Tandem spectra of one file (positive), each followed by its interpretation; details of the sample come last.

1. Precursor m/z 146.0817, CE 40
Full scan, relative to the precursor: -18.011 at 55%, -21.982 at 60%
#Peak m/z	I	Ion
82.0654	64	C5H8N+ (loss of CH2O2 + H2O)
86.9320	26
100.0756	34	C5H10NO+ (loss of CH2O2)
138.8483	30
140.8605	30
146.0820	100	C6H12NO3+ (precursor)
The ion is C6H12NO3+. Observed at 8.5 min.
Candidates for C6H11NO3 [M+H]+, with the chance of each: O=C(O)C1CCC(O)CN1 (0.26); CN1CC(O)CC1C(=O)O (0.06); 1-amino-3-hydroxy-2-methylcyclobutane-1-carboxylic acid, CC1C(O)CC1(N)C(=O)O (0.04); none of these (0.64)

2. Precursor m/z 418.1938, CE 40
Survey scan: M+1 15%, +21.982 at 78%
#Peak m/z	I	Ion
72.0810	100	C4H10N+
84.0447	40	C4H6NO+
118.0865	61	C5H12NO2+
129.1026	49	C6H13N2O+
154.0727	45	C5H8N5O+
169.0609	71	C7H9N2O3+
175.1078	48	C7H15N2O3+
198.0878	26	C8H12N3O3+
283.1034	27
286.1143	50
C16H28N5O8+; most likely C16H27N5O8 as [M+H]+. No structure assigned. Likely class: Polypeptides. Observed at 8.3 min.
Candidates for C16H27N5O8 [M+H]+, with the chance of each: CC(C)C(NC(=O)CNC(=O)CNC(=O)CNC(=O)C(N)CCC(=O)O)C(=O)O (in silico) (0.21); none of these (0.79)

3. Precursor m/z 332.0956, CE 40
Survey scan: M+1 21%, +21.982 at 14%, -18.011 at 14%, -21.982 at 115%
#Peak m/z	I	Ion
91.0546	14	C7H7+
136.0619	14
143.0321	5	C4H8NaO4+
149.0604	5	C9H9O2+
216.1380	7
244.1334	40
272.0749	6	C9H15NNaO7+ (loss of C2H4O2)
296.0748	6
314.0854	67	C11H17NNaO8+ (loss of H2O)
332.0956	100	C11H19NNaO9+ (precursor)
C11H19NNaO9+; most likely C11H19NO9 as [M+Na]+. No structure assigned. Observed at 8.1 min.
Candidates for C11H19NO9 [M+Na]+, with the chance of each: N-acetylneuraminate, CC(=O)NC1C(O)CC(O)(C(=O)O)OC1C(O)C(O)CO (0.30); CC(=O)N(O)C1C(O)CC(O)(C(=O)O)OC1CC(O)CO (0.08); Aceneuramic acid, CC(=O)NC(C(O)CC(=O)C(=O)O)C(O)C(O)C(O)CO (0.06); CN(C=O)C1C(O)CC(O)(C(=O)O)OC1C(O)C(O)CO (0.04); CC(=O)NC1CC(O)(C(=O)O)OC(C(O)C(O)CO)C1O (0.04); none of these (0.48)

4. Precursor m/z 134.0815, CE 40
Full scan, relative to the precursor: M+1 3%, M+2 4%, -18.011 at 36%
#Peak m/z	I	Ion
58.0655	37	C3H8N+ (loss of C2H4O3)
74.0602	11	C3H8NO+ (loss of C2H4O2)
88.0760	100	C4H10NO+ (loss of CH2O2)
134.0813	17	C5H12NO3+ (precursor)
C5H12NO3+; most likely C5H11NO3 as [M+H]+. No structure assigned. Observed at 8.5 min.
Candidates for C5H11NO3 [M+H]+, with the chance of each: 3-(dimethylamino)-2-hydroxypropanoic acid, CN(C)CC(O)C(=O)O (0.07); O-methyl-threonine, COC(C)C(N)C(=O)O (0.06); 2-(hydroxymethylamino)butanoic acid, CCC(NCO)C(=O)O (0.05); none of these (0.82)

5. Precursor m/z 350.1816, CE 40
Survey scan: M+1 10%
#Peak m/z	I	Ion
60.0812	7	C3H10N+
69.0339	10	C4H5O+
83.0493	6	C5H7O+
85.0286	67	C4H5O2+
111.0442	20	C6H7O2+
129.0550	24	C6H9O3+
144.1018	6	C7H14NO2+
145.0500	8	C6H9O4+
213.0762	6
350.1816	100	C15H28NO8+ (precursor)
The ion is C15H28NO8+. Observed at 8.4 min.

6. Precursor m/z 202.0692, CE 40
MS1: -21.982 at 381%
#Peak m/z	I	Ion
58.0654	10	C3H8N+
62.0603	32	C2H8NO+
81.0699	4	C6H9+
84.0810	6	C5H10N+
85.0649	9	C5H9O+
102.0916	100
123.1163	6
143.0317	61	C4H8NaO4+ (loss of C2H5NO)
146.1180	6
202.0690	67	C6H13NNaO5+ (precursor)
[M+Na]+ of 2-amino-3,4,5,6-tetrahydroxyhexanal (C6H13NO5); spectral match. NC(C=O)C(O)C(O)C(O)CO. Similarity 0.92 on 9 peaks. Observed at 8.2 min.

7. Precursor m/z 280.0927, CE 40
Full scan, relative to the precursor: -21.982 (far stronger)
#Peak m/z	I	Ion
57.0703	6	C4H9+
71.0735	3
86.0967	16	C5H12N+
104.1073	73	C5H14NO+ choline
149.0239	31
150.0272	28
221.0191	100	C5H11NaO6P+ from *CCOP(=O)([O-])OCC(O)CO
221.0442	3
239.1398	6
280.0928	99	C8H20NNaO6P+ (precursor)
[M+Na]+ of C8H20NO6P: Glycero-3-phosphocholine, C[N+](C)(C)CCOP(=O)([O-])OCC(O)CO. Likely class: Glycerophospholipids. Observed at 8.6 min.
Candidates for C8H20NO6P [M+Na]+, with the chance of each: Glycero-3-phosphocholine, C[N+](C)(C)CCOP(=O)([O-])OCC(O)CO (0.94); none of these (0.06)

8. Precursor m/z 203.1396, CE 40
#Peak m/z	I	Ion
84.0808	100	C5H10N+
130.0867	41	C6H12NO2+ (loss of C3H7NO)
148.0733	30
176.9674	30
The ion is C9H19N2O3+. Likely class: Carboxylic acids and derivatives. Observed at 8.4 min.
Candidates for C9H18N2O3 [M+H]+, with the chance of each: N6-Propionyl-lysine, CCC(=O)NCCCCC(N)C(=O)O (0.26); N(6)-acetonyllysine, CC(=O)CNCCCCC(N)C(=O)O (0.05); none of these (0.69)

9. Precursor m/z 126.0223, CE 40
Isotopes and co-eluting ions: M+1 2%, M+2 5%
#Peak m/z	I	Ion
108.0117	53	C2H6NO2S+ (loss of H2O)
108.9955	2	C2H5O3S+ (loss of NH3)
124.0049	2
126.0224	100	C2H8NO3S+ (precursor)
The ion is C2H8NO3S+. May be an in-source fragment. Observed at 8.5 min.

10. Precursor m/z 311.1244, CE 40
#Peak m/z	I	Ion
84.0447	54	C4H6NO+
119.0495	31	C8H7O+
123.0444	46	C7H7O2+
130.0504	15	C5H8NO3+
136.0762	100	C8H10NO+ tyrosine immonium
147.0445	23	C9H7O2+
165.0551	77	C9H9O3+ from *C(Cc1ccc(O)cc1)C(=O)O
182.0817	95	C9H12NO3+
202.0867	14	C12H12NO2+
311.1245	34	C14H19N2O6+ (precursor)
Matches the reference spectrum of Glutamyltyrosine. Formula C14H18N2O6, ion [M+H]+, structure NC(CCC(O)=NC(Cc1ccc(O)cc1)C(=O)O)C(=O)O. Observed at 8.8 min.

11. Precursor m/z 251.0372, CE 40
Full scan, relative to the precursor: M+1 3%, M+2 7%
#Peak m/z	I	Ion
108.0117	9	C2H6NO2S+
126.0223	100	C2H8NO3S+
The ion is C4H15N2O6S2+. Observed at 8.6 min.

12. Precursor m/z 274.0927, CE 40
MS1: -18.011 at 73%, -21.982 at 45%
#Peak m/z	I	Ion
60.0448	17	C2H6NO+
121.0287	100	C7H5O2+
122.0605	12	C7H8NO+
151.0396	21	C8H7O3+
154.0488	14
167.0344	45	C8H7O4+
179.0346	14	C9H7O4+ (loss of C2H9NO3)
197.0447	35	C9H9O5+ (loss of C2H7NO2)
214.0714	14	C9H12NO5+ (loss of C2H4O2)
274.0920	55	C11H16NO7+ (precursor)
The ion is C11H16NO7+. Observed at 8.1 min.

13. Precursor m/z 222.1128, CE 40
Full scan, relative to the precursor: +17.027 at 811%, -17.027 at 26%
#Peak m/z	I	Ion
58.0654	32	C3H8N+
91.0545	27	C7H7+
107.0494	9	C7H7O+
118.0415	10	C8H6O+•
119.0493	35	C8H7O+
135.0444	27	C8H7O2+ (loss of C4H9NO)
149.0232	20	C8H5O3+ (loss of C4H11N)
163.0392	26	C9H7O3+ (loss of C3H9N)
178.1232	24	C11H16NO+ (loss of CO2)
222.1130	100	C12H16NO3+ (precursor)
The ion is C12H16NO3+. Observed at 8.1 min.

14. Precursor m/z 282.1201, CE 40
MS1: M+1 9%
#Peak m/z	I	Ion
120.0660	2
150.0777	100	C6H8N5+
203.0557	4
265.0743	1
282.1201	12	C11H16N5O4+ (precursor)
The ion is C11H16N5O4+. Observed at 8.2 min.

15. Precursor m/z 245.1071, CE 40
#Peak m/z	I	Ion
58.0655	7	C3H8N+
60.0812	6	C3H10N+
113.1077	23	C6H13N2+
125.0171	15	C5H5N2S+
125.1077	10	C7H13N2+
142.0203	6
184.0908	100	C8H14N3S+ (loss of CH3NO2)
204.0568	6
228.0809	12	C9H14N3O2S+ (loss of NH3)
245.1107	21
The ion is C9H17N4O2S+. Observed at 8.7 min.

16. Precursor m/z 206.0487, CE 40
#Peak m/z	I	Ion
58.9954	10	C2H3S+
80.0498	15	C5H6N+
84.0447	38	C4H6NO+
85.0287	23	C4H5O2+
86.9901	9	C3H3OS+
114.0374	16	C5H8NS+ (loss of C2H4O4)
142.0326	100	C6H8NOS+ (loss of CH2O2 + H2O)
188.0386	12	C7H10NO3S+ (loss of H2O)
189.0223	16	C7H9O4S+ (loss of NH3)
206.0485	42	C7H12NO4S+ (precursor)
C7H12NO4S+; most likely C7H11NO4S as [M+H]+. No structure assigned. Observed at 8.8 min.
Candidates for C7H11NO4S [M+H]+, with the chance of each: 4-[[(1R)-1-carboxy-2-sulfanylethyl]amino]but-2-enoic acid, O=C(O)C=CCNC(CS)C(=O)O (0.17); O=C(O)CCC1NC(C(=O)O)CS1 (in silico) (0.13); 4-[(2R)-2-amino-2-carboxyethyl]sulfanylbut-2-enoic acid, NC(CSCC=CC(=O)O)C(=O)O (0.04); none of these (0.66)

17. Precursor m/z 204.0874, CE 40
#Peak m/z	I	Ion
85.0287	9	C4H5O2+
98.0604	61	C5H8NO+
101.0167	3
116.0710	17	C5H10NO2+ (loss of C3H4O3)
144.0660	100	C6H10NO3+ (loss of C2H4O2)
158.0815	7	C7H12NO3+ (loss of CH2O2)
162.0766	7	C6H12NO4+ (loss of C2H2O)
185.9900	3
186.0771	4
204.0872	5	C8H14NO5+ (precursor)
C8H14NO5+; most likely C8H13NO5 as [M+H]+. No structure assigned. Observed at 8.7 min.
Candidates for C8H13NO5 [M+H]+, with the chance of each: N2-Acetyl-aminoadipate, CC(=O)NC(CCCC(=O)O)C(=O)O (0.26); none of these (0.74)

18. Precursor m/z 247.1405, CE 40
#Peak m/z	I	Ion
60.0560	7
70.0654	25	C4H8N+
84.0810	6
112.0871	7	C5H10N3+
115.0870	9	C5H11N2O+
116.0710	15	C5H10NO2+
175.1193	23	C6H15N4O2+ (loss of C3H4O2)
187.1083	5	C8H15N2O3+ (loss of CH4N2O)
188.0924	24	C8H14NO4+ (loss of CH5N3)
247.1409	100	C9H19N4O4+ (precursor)
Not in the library, but it fragments like a known compound (CCC(=O)NC(CCCN=C(N)N)C(=O)O) offset by +15.9949 = +O. Likely C9H18N4O4, observed as [M+H]+. Probably an extra oxygen (hydroxylated or oxidized form); the site is not known. The scaffold is a hypothesis. Observed at 8.7 min.

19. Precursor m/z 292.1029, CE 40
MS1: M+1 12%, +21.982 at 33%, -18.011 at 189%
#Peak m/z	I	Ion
95.0498	21	C6H7O+
121.0287	75	C7H5O2+
167.0350	40	C8H7O4+
197.0453	27	C9H9O5+ (loss of C2H9NO3)
214.0725	22	C9H12NO5+ (loss of C2H6O3)
232.0823	24	C9H14NO6+ (loss of C2H4O2)
234.0772	60
251.0482	45
274.0912	67
292.1038	100	C11H18NO8+ (precursor)
The ion is C11H18NO8+. Observed at 8.1 min.

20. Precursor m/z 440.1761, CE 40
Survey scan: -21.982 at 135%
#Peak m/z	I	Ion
212.0649	33	C6H11N3NaO4+
212.0959	25	C13H12N2O+•
284.0841	7	C6H14N5O8+
311.1331	10	C11H20N4NaO5+
323.0970	9	C11H16N4NaO6+
324.0803	7	C11H15N3NaO7+
341.1077	34	C11H18N4NaO7+ (loss of C5H9NO)
422.1682	3
440.1754	100	C16H27N5NaO8+ (precursor)
C16H27N5NaO8+; most likely C16H27N5O8 as [M+Na]+. No structure assigned. Observed at 8.3 min.
Candidates for C16H27N5O8 [M+Na]+, with the chance of each: CC(C)C(NC(=O)CNC(=O)C(CC(N)=O)NC(=O)CCC(N)C(=O)O)C(=O)O (in silico) (0.11); none of these (0.89)

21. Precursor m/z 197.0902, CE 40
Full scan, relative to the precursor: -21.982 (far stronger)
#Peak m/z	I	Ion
57.0703	4	C4H9+
72.0810	3
73.0842	4
141.0547	4	C7H9O3+ (loss of H5N2Na)
152.0686	79	C6H11NNaO2+ (loss of CH3NO)
180.0632	5	C7H11NNaO3+ (loss of NH3)
197.0902	100	C7H14N2NaO3+ (precursor)
C7H14N2NaO3+; most likely C7H14N2O3 as [M+Na]+. No structure assigned. Observed at 8.0 min.
Candidates for C7H14N2O3 [M+Na]+, with the chance of each: N-epsilon-Formyl-L-lysine, NC(CCCCNC=O)C(=O)O (0.20); none of these (0.80)

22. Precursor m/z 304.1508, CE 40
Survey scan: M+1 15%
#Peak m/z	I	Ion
70.0654	54	C4H8N+
84.0810	100	C5H10N+
111.1171	30	C8H15+
112.0760	67	C6H10NO+
130.0865	37	C6H12NO2+
147.1130	57	C6H15N2O2+
175.1082	54	C7H15N2O3+
199.1081	19	C9H15N2O3+
286.1400	18	C12H20N3O5+ (loss of H2O)
304.1503	78	C12H22N3O6+ (precursor)
C12H22N3O6+; most likely C12H21N3O6 as [M+H]+. No structure assigned. Observed at 8.4 min.

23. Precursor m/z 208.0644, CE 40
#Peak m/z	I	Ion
58.9955	14	C2H3S+
69.0339	23	C4H5O+
73.0108	16	C3H5S+
87.0445	32	C4H7O2+
101.0057	19	C4H5OS+
119.0164	100	C4H7O2S+ (loss of C3H7NO2)
139.1234	15
149.0602	40
191.0375	92	C7H11O4S+ (loss of NH3)
208.0639	18	C7H14NO4S+ (precursor)
The ion is C7H14NO4S+. Likely class: Carboxylic acids and derivatives. Observed at 8.2 min.

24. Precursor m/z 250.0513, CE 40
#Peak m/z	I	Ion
89.9531	2
98.9843	2	C2H4KO2+
160.9673	41	C3H6KO3S+ (loss of C4H11NO)
162.0998	3
232.0757	4
250.0514	100	C7H17KNO4S+ (precursor)
The ion is C7H17KNO4S+. This ion alone may not settle the call. Observed at 8.0 min.

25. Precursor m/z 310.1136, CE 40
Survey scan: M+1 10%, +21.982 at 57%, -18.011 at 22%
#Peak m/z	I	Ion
112.0399	21	C5H6NO2+
121.0287	91	C7H5O2+
130.0504	22	C5H8NO3+
150.0553	22	C8H8NO2+
151.0394	23	C8H7O3+
167.0343	54	C8H7O4+
172.0614	27	C7H10NO4+
197.0453	36	C9H9O5+
274.0925	100	C11H16NO7+ (loss of 2 H2O)
292.1037	27	C11H18NO8+ (loss of H2O)
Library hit: N-acetylneuraminate; C11H19NO9; [M+H]+; CC(=O)NC1C(O)CC(O)(C(=O)O)OC1C(O)C(O)CO. The isomer Aceneuramic acid (CC(=O)NC(C(O)CC(=O)C(=O)O)C(O)C(O)C(O)CO) fits about as well. Observed at 8.1 min.

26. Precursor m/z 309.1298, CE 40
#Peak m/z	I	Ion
84.0447	49	C4H6NO+
85.0287	19	C4H5O2+
126.0553	35	C6H8NO2+
130.0503	100	C5H8NO3+
147.0768	78	C5H11N2O3+
189.0875	19	C7H13N2O4+
225.0871	16	C10H13N2O4+ (loss of CH8O4)
273.1090	24	C11H17N2O6+ (loss of 2 H2O)
291.1193	18	C11H19N2O7+ (loss of H2O)
309.1284	18	C11H21N2O8+ (precursor)
C11H21N2O8+; most likely C11H20N2O8 as [M+H]+. No structure assigned. Observed at 8.6 min.
Candidates for C11H20N2O8 [M+H]+, with the chance of each: NC(=O)CCC(NCC1(O)OCC(O)C(O)C1O)C(=O)O (0.12); NC(=O)CCC(NCC(=O)C(O)C(O)C(O)CO)C(=O)O (0.10); NC(=O)CCC(NC(C=O)C(O)C(O)C(O)CO)C(=O)O (in silico) (0.09); NC(=O)CCC(NC1OC(CO)C(O)C(O)C1O)C(=O)O (0.05); none of these (0.64)

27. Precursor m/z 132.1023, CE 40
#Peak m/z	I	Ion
56.9727	5
70.0653	10	C4H8N+ (loss of C2H6O2)
86.0603	100	C4H8NO+ (loss of C2H6O)
86.0962	9	C5H12N+ (loss of CH2O2)
88.0758	12	C4H10NO+ (loss of C2H4O)
91.0550	6
96.0809	6	C6H10N+ (loss of 2 H2O)
114.0912	11	C6H12NO+ (loss of H2O)
132.1020	26	C6H14NO2+ (precursor)
C6H14NO2+; most likely C6H13NO2 as [M+H]+. No structure assigned. Observed at 8.3 min.

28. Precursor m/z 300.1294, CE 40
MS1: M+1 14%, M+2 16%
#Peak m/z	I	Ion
56.0498	14
74.0602	48
89.0601	10	C4H9O2+
102.0552	28
120.0658	100
133.0858	4
152.1076	3
209.1746	2
212.0697	3
283.1768	8
Level 4: C10H22NO9+. Observed at 8.6 min.

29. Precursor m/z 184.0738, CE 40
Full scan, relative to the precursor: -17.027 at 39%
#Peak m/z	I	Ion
60.0811	8	C3H10N+
71.0733	3
86.0967	52	C5H12N+ (loss of H3PO4)
98.9845	7	H4O4P+ (loss of C5H11N)
104.1072	3	C5H14NO+ (loss of HPO3)
113.1077	12
125.0002	48	C2H6O4P+ (loss of C3H9N)
143.0199	3
161.0301	2
184.0739	100	C5H15NO4P+ (precursor)
The ion is C5H15NO4P+. Observed at 8.7 min.

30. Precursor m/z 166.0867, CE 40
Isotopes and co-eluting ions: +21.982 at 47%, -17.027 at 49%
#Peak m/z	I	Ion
106.0653	37	C7H8N+ (loss of C2H4O2)
120.0811	100	C8H10N+ (loss of CH2O2)
121.0651	44	C8H9O+ (loss of CH3NO)
122.0969	29	C8H12N+ (loss of CO2)
126.1280	33
134.0603	71	C8H8NO+ (loss of CH4O)
138.1152	27
139.1232	75
149.0600	39	C9H9O2+ (loss of NH3)
166.0863	70	C9H12NO2+ (precursor)
The ion is C9H12NO2+. Observed at 8.4 min.

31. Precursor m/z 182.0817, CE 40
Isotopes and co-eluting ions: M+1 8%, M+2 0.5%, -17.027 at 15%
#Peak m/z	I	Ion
66.0466	1
91.0545	18	C7H7+ (loss of C2H5NO3)
95.0494	8	C6H7O+ (loss of C3H5NO2)
119.0495	32	C8H7O+ (loss of CH5NO2)
123.0444	43	C7H7O2+ (loss of C2H5NO)
136.0761	100	C8H10NO+ (loss of CH2O2)
147.0445	18	C9H7O2+ (loss of H2O + NH3)
165.0551	45	C9H9O3+ (loss of NH3)
171.8723	1
182.0817	7	C9H12NO3+ (precursor)
Level 2: Tyrosine | C9H11NO3 | [M+H]+ | NC(Cc1ccc(O)cc1)C(=O)O. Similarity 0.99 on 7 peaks. Observed at 8.0 min.

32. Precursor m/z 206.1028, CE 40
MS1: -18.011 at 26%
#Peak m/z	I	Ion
111.0446	30	C6H7O2+ (loss of C2H9NO3)
129.0550	100	C6H9O3+ (loss of C2H7NO2)
135.0443	10	C8H7O2+ (loss of H9NO3)
142.1061	9
143.0899	7
150.0266	12
171.0659	29	C8H11O4+ (loss of H2O + NH3)
188.1111	8
189.0757	21	C8H13O5+ (loss of NH3)
206.1021	11	C8H16NO5+ (precursor)
The ion is C8H16NO5+. Observed at 8.5 min.

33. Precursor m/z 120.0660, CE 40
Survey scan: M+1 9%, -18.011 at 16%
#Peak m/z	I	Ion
56.0499	46	C3H6N+ (loss of CH2O2 + H2O)
74.0602	100	C3H8NO+ (loss of CH2O2)
78.0662	8
88.0179	8
102.0554	20	C4H8NO2+ (loss of H2O)
C4H10NO3+; most likely C4H9NO3 as [M+H]+. No structure assigned. Observed at 8.8 min.
Candidates for C4H9NO3 [M+H]+, with the chance of each: threonine, CC(O)C(N)C(=O)O (0.16); none of these (0.84)

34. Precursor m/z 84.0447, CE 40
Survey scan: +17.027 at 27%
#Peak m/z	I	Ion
56.0499	99	C3H6N+ (loss of CO)
67.9444	5
74.9071	5
84.0447	100	C4H6NO+ (precursor)
The ion is C4H6NO+. May be an in-source fragment. Observed at 8.5 min.

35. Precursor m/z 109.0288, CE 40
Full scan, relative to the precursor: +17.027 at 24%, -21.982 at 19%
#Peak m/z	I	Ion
53.0390	26	C4H5+ (loss of C2O2)
55.0182	13	C3H3O+ (loss of C3H2O)
67.0546	62
69.9968	6
79.0548	8
81.0337	88	C5H5O+ (loss of CO)
81.0700	32
109.0289	100	C6H5O2+ (precursor)
The ion is C6H5O2+. Observed at 8.7 min.
Candidates, with the chance of each: 5-Hydroxymethyl-2-furancarboxaldehyde, O=Cc1ccc(CO)o1 as [M+H-H2O]+ (0.28); 1,4-benzoquinone, O=C1C=CC(=O)C=C1 as [M+H]+ (0.04); none of these (0.68)

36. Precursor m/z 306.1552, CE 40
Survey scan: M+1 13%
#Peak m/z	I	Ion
57.0338	2
60.0812	8	C3H10N+
85.0287	100	C4H5O2+
99.0444	4	C5H7O2+
103.0393	4	C4H7O3+
127.0394	5	C6H7O3+
144.1022	5	C7H14NO2+
145.0499	19	C6H9O4+
229.0710	5	C10H13O6+ (loss of C3H11NO)
306.1545	82	C13H24NO7+ (precursor)
The ion is C13H24NO7+. Observed at 8.3 min.

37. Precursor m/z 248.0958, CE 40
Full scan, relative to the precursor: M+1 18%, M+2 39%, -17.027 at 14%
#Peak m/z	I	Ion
79.0544	30	C6H7+
83.0494	21	C5H7O+
84.0811	10
107.0495	97	C7H7O+
111.0447	8	C6H7O2+
135.0447	33	C8H7O2+
153.0547	13	C8H9O3+ (loss of C2H9NOS)
171.0655	34	C8H11O4+ (loss of C2H7NS)
231.0692	100	C10H15O4S+ (loss of NH3)
248.0938	23	C10H18NO4S+ (precursor)
The ion is C10H18NO4S+. Observed at 8.5 min.

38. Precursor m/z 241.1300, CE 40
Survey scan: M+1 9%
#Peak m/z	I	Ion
96.0685	13
97.0764	4	C5H9N2+ from *Cc1cncn1C
109.0764	53	C6H9N2+
126.1029	18	C6H12N3+
153.0665	11	C7H9N2O2+ from *C(Cc1cncn1C)C(=O)O
168.1136	5	C8H14N3O+ (loss of C2H3NO2)
170.0930	26	C7H12N3O2+ (loss of C3H5NO)
197.1397	5	C9H17N4O+ (loss of CO2)
224.1031	4	C10H14N3O3+ (loss of NH3)
241.1301	100	C10H17N4O3+ (precursor)
Neutral formula C10H16N4O3 ([M+H]+); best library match Anserine, SMILES O=C(O)C(Cc1cncn1C)N=C(O)CCN. Observed at 8.6 min.

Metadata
Acquired on: Thermo Q Exactive HF-X Orbitrap
Study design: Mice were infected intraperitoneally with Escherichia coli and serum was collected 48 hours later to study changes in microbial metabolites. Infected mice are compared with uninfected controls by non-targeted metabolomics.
Run type: pooled QC
Method: positive ion data-dependent MS/MS
Sample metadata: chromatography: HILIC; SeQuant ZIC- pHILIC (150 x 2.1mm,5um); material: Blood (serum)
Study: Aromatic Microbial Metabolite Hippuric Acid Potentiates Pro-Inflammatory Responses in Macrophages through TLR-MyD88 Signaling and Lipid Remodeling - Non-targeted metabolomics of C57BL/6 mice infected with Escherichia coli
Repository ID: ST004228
